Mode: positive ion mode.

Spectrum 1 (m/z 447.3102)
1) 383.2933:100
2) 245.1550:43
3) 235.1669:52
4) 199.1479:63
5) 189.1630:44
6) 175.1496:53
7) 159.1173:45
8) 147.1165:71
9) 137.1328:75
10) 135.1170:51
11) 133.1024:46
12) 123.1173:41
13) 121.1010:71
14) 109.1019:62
The ion is C27H43O5+. Retention 310 s.
Annotated peaks: 109.1019 = C8H13+ | 121.1010 = C9H13+ | 123.1173 = C9H15+ | 135.1170 = C10H15+ | 137.1328 = C10H17+ | 147.1165 = C11H15+ | 159.1173 = C12H15+ | 189.1630 = C14H21+ | 199.1479 = C15H19+ | 383.2933 = C26H39O2+ (loss of CH2O2 + H2O)

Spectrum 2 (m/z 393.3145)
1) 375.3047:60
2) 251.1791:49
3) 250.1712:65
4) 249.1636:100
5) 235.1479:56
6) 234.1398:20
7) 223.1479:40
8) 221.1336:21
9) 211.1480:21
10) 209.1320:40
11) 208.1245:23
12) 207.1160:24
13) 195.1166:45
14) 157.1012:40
Best ion formula, uncertain: C28H41O+. Retention 477 s.
Annotated peaks: 157.1012 = C12H13+ | 195.1166 = C15H15+ | 207.1160 = C16H15+ | 208.1245 = C16H16+• | 209.1320 = C16H17+ | 211.1480 = C16H19+ | 223.1479 = C17H19+ | 234.1398 = C18H18+• | 235.1479 = C18H19+ | 249.1636 = C19H21+ | 250.1712 = C19H22+• | 251.1791 = C19H23+ | 375.3047 = C28H39+ (loss of H2O)

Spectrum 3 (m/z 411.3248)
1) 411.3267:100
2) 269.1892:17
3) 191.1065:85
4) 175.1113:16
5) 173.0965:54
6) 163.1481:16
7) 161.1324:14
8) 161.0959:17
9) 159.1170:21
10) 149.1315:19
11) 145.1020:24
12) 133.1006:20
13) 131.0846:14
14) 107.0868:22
The ion is C28H43O2+. Retention 478 s.
Structure candidates for C28H44O3 [M+H-H2O]+, most likely first: Ergosterol peroxide, CC(C)C(C)C=CC(C)C1CCC2C1(C)CCC1C23C=CC2(CC(O)CCC12C)OO3 0.30 | none of these 0.70
Annotated peaks: 131.0846 = C10H11+ | 149.1315 = C11H17+ | 159.1170 = C12H15+ | 161.0959 = C11H13O+ | 161.1324 = C12H17+ | 163.1481 = C12H19+ | 173.0965 = C12H13O+ | 175.1113 = C12H15O+ | 191.1065 = C12H15O2+ | 269.1892 = C19H25O+ | 411.3267 = C28H43O2+ precursor

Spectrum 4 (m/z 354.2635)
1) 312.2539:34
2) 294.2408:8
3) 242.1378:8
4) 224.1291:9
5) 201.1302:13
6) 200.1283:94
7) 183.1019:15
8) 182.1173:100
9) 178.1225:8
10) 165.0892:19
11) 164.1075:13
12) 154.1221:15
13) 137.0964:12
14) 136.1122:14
The ion is C20H36NO4+. Retention 367 s.
Annotated peaks: 136.1122 = C9H14N+ | 137.0964 = C9H13O+ | 154.1221 = C9H16NO+ | 164.1075 = C10H14NO+ | 178.1225 = C11H16NO+ | 182.1173 = C10H16NO2+ | 183.1019 = C10H15O3+ | 200.1283 = C10H18NO3+ | 224.1291 = C12H18NO3+ | 242.1378 = C12H20NO4+ | 312.2539 = C18H34NO3+ (loss of C2H2O)

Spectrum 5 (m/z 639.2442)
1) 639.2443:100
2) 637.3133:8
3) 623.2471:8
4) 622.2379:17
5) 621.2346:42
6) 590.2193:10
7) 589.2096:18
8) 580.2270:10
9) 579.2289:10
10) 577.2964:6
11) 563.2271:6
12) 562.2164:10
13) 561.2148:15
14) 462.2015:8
C35H35N4O8+; most likely C35H34N4O8 as [M+H]+. No structure assigned. Likely class: Tetrapyrroles and derivatives. Retention 400 s.
Annotated peaks: 462.2015 = C26H28N3O5+ | 561.2148 = C33H29N4O5+ (loss of C2H6O3) | 562.2164 = C30H32N3O8+ (loss of C5H3N) | 563.2271 = C33H31N4O5+ (loss of C2H4O3) | 589.2096 = C34H29N4O6+ (loss of CH6O2) | 621.2346 = C35H33N4O7+ (loss of H2O)

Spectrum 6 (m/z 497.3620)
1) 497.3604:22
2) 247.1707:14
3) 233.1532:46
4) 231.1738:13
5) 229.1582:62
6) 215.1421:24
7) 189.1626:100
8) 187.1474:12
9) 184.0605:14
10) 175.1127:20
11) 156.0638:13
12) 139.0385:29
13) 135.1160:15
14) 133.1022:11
The ion is C32H49O4+. Retention 469 s.
Annotated peaks: 135.1160 = C10H15+ | 139.0385 = C7H7O3+ | 187.1474 = C14H19+ | 189.1626 = C14H21+ | 215.1421 = C15H19O+ | 229.1582 = C16H21O+ | 231.1738 = C16H23O+ | 233.1532 = C15H21O2+ | 497.3604 = C32H49O4+ precursor

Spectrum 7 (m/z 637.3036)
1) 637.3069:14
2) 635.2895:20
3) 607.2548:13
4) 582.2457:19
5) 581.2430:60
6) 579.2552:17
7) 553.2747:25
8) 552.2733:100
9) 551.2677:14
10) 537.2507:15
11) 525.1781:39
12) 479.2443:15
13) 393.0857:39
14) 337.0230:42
Unknown. Retention 453 s.

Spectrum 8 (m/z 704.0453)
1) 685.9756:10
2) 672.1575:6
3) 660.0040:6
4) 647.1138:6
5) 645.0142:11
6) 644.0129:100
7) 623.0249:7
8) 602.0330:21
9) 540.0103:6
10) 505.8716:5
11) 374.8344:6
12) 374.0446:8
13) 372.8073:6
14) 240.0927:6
Formula only (level 4): C19H21ClF3N3O20, [M+H]+. Retention 837 s.
Annotated peaks: 240.0927 = C14H11FN3+ | 644.0129 = C18H18ClF3NO19+ (loss of CH4N2O) | 660.0040 = C18H18ClF3NO20+ (loss of CH4N2)

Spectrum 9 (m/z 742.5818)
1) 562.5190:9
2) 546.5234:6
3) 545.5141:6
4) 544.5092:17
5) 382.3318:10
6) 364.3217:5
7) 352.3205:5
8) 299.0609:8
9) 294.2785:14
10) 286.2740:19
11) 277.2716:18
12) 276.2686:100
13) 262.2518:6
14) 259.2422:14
Lipid HexCer 36:2;O3 (C42H79NO9, [M+H]+); chains and positions are not fixed. Retention 542 s.
Annotated peaks: 259.2422 = C19H31+ | 262.2518 = C18H32N+ | 276.2686 = C19H34N+ | 286.2740 = C17H36NO2+ | 294.2785 = C19H36NO+ | 352.3205 = C22H42NO2+ | 364.3217 = C23H42NO2+ | 382.3318 = C23H44NO3+ | 544.5092 = C36H66NO2+ | 546.5234 = C36H68NO2+ | 562.5190 = C36H68NO3+

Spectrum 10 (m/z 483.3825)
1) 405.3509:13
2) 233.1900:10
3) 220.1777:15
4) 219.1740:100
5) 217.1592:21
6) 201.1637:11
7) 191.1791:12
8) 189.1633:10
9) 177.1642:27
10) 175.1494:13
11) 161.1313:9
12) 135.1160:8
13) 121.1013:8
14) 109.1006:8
C32H51O3+; most likely C32H50O3 as [M+H]+. No structure assigned. Retention 507 s.
Annotated peaks: 109.1006 = C8H13+ | 121.1013 = C9H13+ | 135.1160 = C10H15+ | 177.1642 = C13H21+ | 189.1633 = C14H21+ | 191.1791 = C14H23+ | 201.1637 = C15H21+ | 217.1592 = C15H21O+ | 219.1740 = C15H23O+ | 233.1900 = C16H25O+ | 405.3509 = C30H45+ (loss of C2H6O3)

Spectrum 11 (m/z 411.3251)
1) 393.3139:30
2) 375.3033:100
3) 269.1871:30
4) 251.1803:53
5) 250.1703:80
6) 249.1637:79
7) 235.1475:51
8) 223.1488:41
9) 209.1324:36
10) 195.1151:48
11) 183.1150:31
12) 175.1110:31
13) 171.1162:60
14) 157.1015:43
Best ion formula, uncertain: C28H43O2+. Retention 394 s.
Annotated peaks: 157.1015 = C12H13+ | 171.1162 = C13H15+ | 175.1110 = C12H15O+ | 209.1324 = C16H17+ | 223.1488 = C17H19+ | 250.1703 = C19H22+• | 251.1803 = C19H23+ | 375.3033 = C28H39+ (loss of 2 H2O) | 393.3139 = C28H41O+ (loss of H2O)

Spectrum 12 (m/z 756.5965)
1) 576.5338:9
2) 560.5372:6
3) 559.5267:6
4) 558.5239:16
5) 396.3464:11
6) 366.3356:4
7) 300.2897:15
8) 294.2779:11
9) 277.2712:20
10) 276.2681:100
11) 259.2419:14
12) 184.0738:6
C43H82NO9+; most likely C43H81NO9 as [M+H]+. No structure assigned. Retention 556 s.
Annotated peaks: 259.2419 = C19H31+ | 276.2681 = C19H34N+ | 294.2779 = C19H36NO+ | 300.2897 = C18H38NO2+ | 366.3356 = C23H44NO2+ | 396.3464 = C24H46NO3+ | 558.5239 = C37H68NO2+ | 560.5372 = C37H70NO2+ | 576.5338 = C37H70NO3+

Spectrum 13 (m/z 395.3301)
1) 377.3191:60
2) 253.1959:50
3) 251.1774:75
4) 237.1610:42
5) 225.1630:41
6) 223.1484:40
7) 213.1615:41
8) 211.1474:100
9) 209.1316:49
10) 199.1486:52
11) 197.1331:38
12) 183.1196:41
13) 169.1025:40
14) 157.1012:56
The ion is C28H43O+. Retention 488 s.
Structure candidates, most likely first: Cerevisterol, CC(C)C(C)C=CC(C)C1CCC2C3=CC(O)C4(O)CC(O)CCC4(C)C3CCC21C as [M+H-2H2O]+ 0.17 | ergosta-5,7,22,24(28)-tetraen-3beta-ol, C=C(C=CC(C)C1CCC2C3=CC=C4CC(O)CCC4(C)C3CCC21C)C(C)C as [M+H]+ 0.14 | 2beta,3beta,12alpha-trihydroxyergosta-7,22-diene, CC(C)C(C)C=CC(C)C1CCC2C3=CCC4CC(O)C(O)CC4(C)C3CC(O)C21C as [M+H-2H2O]+ 0.06 | none of these 0.63
Annotated peaks: 157.1012 = C12H13+ | 197.1331 = C15H17+ | 199.1486 = C15H19+ | 209.1316 = C16H17+ | 211.1474 = C16H19+ | 223.1484 = C17H19+ | 225.1630 = C17H21+ | 253.1959 = C19H25+ | 377.3191 = C28H41+ (loss of H2O)

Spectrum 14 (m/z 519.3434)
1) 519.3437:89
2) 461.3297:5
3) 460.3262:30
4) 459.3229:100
The ion is C32H48NaO4+. Another ion of the same compound would help confirm this. Retention 481 s.
Annotated peaks: 459.3229 = C30H44NaO2+ (loss of C2H4O2) | 519.3437 = C32H48NaO4+ precursor

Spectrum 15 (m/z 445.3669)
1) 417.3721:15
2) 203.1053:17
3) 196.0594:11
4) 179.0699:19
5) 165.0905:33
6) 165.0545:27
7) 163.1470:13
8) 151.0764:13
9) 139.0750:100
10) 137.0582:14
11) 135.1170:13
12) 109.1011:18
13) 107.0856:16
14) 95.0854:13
The ion is C29H49O3+. Retention 527 s.
Structure candidates for C29H48O3 [M+H]+, most likely first: Cc1c(C)c2c(c(C=O)c1O)CCC(C)(CCCC(C)CCCC(C)CCCC(C)C)O2 0.08 | CC(=CCC1=C(C)C(=O)C2(C)OC2(C)C1=O)CCCC(C)CCCC(C)CCCC(C)C 0.04 | none of these 0.88
Annotated peaks: 95.0854 = C7H11+ | 107.0856 = C8H11+ | 109.1011 = C8H13+ | 135.1170 = C10H15+ | 139.0750 = C8H11O2+ | 165.0545 = C9H9O3+ | 165.0905 = C10H13O2+ | 179.0699 = C10H11O3+ | 417.3721 = C28H49O2+ (loss of CO)

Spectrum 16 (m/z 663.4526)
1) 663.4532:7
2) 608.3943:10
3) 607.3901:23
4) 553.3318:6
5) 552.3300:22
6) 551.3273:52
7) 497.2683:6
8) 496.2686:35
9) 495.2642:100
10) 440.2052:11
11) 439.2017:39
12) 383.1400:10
Tris(2,4-di-tert-butylphenyl)phosphate, C42H63O4P, [M+H]+, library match (level 2). SMILES CC(C)(C)c1ccc(OP(=O)(Oc2ccc(C(C)(C)C)cc2C(C)(C)C)Oc2ccc(C(C)(C)C)cc2C(C)(C)C)c(C(C)(C)C)c1. Retention 615 s.
Annotated peaks: 383.1400 = C22H24O4P+ | 439.2017 = C26H32O4P+ | 495.2642 = C30H40O4P+ | 551.3273 = C34H48O4P+ | 607.3901 = C38H56O4P+ (loss of C4H8) | 663.4532 = C42H64O4P+ precursor

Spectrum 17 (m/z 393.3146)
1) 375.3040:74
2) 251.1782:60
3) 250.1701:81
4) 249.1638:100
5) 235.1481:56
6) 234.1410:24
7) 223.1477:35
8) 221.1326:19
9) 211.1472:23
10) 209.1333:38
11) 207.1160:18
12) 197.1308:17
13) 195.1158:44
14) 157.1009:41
Best ion formula, uncertain: C28H41O+. Co-elutes with scan 11, which gives this ion as a fragment: possibly formed in the source. Retention 393 s.
Annotated peaks: 157.1009 = C12H13+ | 195.1158 = C15H15+ | 207.1160 = C16H15+ | 209.1333 = C16H17+ | 211.1472 = C16H19+ | 221.1326 = C17H17+ | 223.1477 = C17H19+ | 234.1410 = C18H18+• | 235.1481 = C18H19+ | 249.1638 = C19H21+ | 250.1701 = C19H22+• | 251.1782 = C19H23+ | 375.3040 = C28H39+ (loss of H2O)

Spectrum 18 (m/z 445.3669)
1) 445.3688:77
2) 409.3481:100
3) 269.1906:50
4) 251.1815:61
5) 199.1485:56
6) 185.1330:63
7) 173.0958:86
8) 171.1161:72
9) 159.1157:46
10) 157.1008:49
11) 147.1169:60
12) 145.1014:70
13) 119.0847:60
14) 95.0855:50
The ion is C29H49O3+. Retention 485 s.
Annotated peaks: 95.0855 = C7H11+ | 119.0847 = C9H11+ | 147.1169 = C11H15+ | 157.1008 = C12H13+ | 159.1157 = C12H15+ | 171.1161 = C13H15+ | 173.0958 = C12H13O+ | 185.1330 = C14H17+ | 199.1485 = C15H19+ | 409.3481 = C29H45O+ (loss of 2 H2O) | 445.3688 = C29H49O3+ precursor

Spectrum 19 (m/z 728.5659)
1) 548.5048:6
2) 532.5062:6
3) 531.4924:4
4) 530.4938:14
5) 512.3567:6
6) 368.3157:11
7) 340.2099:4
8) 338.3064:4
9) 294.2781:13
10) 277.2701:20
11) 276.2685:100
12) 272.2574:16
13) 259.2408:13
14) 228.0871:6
Lipid HexCer 35:2;O3 (C41H77NO9, [M+H]+); chains and positions are not fixed. Retention 529 s.
Annotated peaks: 228.0871 = C10H14NO5+ | 259.2408 = C19H31+ | 272.2574 = C16H34NO2+ | 276.2685 = C19H34N+ | 294.2781 = C19H36NO+ | 338.3064 = C21H40NO2+ | 340.2099 = C18H30NO5+ | 368.3157 = C22H42NO3+ | 512.3567 = C28H50NO7+ | 530.4938 = C35H64NO2+ | 531.4924 = C39H63+ | 532.5062 = C35H66NO2+ | 548.5048 = C35H66NO3+

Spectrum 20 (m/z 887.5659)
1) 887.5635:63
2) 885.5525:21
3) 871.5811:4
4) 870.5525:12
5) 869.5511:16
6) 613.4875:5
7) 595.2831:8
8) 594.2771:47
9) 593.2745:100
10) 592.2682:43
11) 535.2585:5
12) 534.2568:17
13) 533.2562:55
C55H75N4O6+; most likely C55H74N4O6 as [M+H]+. No structure assigned. Likely class: Tetrapyrroles and derivatives. Retention 616 s.
Annotated peaks: 533.2562 = C33H33N4O3+ | 592.2682 = C37H38NO6+ | 593.2745 = C35H37N4O5+ | 887.5635 = C55H75N4O6+ precursor

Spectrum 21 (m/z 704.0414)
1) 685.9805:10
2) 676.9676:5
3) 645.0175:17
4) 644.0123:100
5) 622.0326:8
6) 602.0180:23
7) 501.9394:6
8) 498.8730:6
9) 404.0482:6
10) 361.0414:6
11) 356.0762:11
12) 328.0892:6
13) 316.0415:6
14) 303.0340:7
Level 4: C19H21ClF3N3O20 | [M+H]+. Retention 794 s.
Annotated peaks: 644.0123 = C18H18ClF3NO19+ (loss of CH4N2O)

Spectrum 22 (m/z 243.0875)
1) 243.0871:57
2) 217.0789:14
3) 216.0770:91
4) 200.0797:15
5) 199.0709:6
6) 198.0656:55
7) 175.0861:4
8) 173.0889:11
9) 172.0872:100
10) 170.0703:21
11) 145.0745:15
lumichrome, C12H10N4O2, [M+H]+, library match (level 2). SMILES c12nc3cc(C)c(C)cc3nc1[nH]c(=O)[nH]c2=O. Retention 200 s.
Annotated peaks: 170.0703 = C10H8N3+ (loss of C2H3NO2) | 172.0872 = C10H10N3+ (loss of C2HNO2) | 198.0656 = C11H8N3O+ (loss of CH3NO) | 216.0770 = C11H10N3O2+ (loss of HCN) | 243.0871 = C12H11N4O2+ precursor

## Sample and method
Sample origin: Atta texana
Instrument: maXis
Material: fungus garden
Method: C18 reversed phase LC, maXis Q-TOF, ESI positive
Extract: dichloromethane-methanol (2:1)
Setting: fungus garden layer A
Data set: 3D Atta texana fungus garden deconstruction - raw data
Tags: Atta texana, Fungus-growing Atta texana
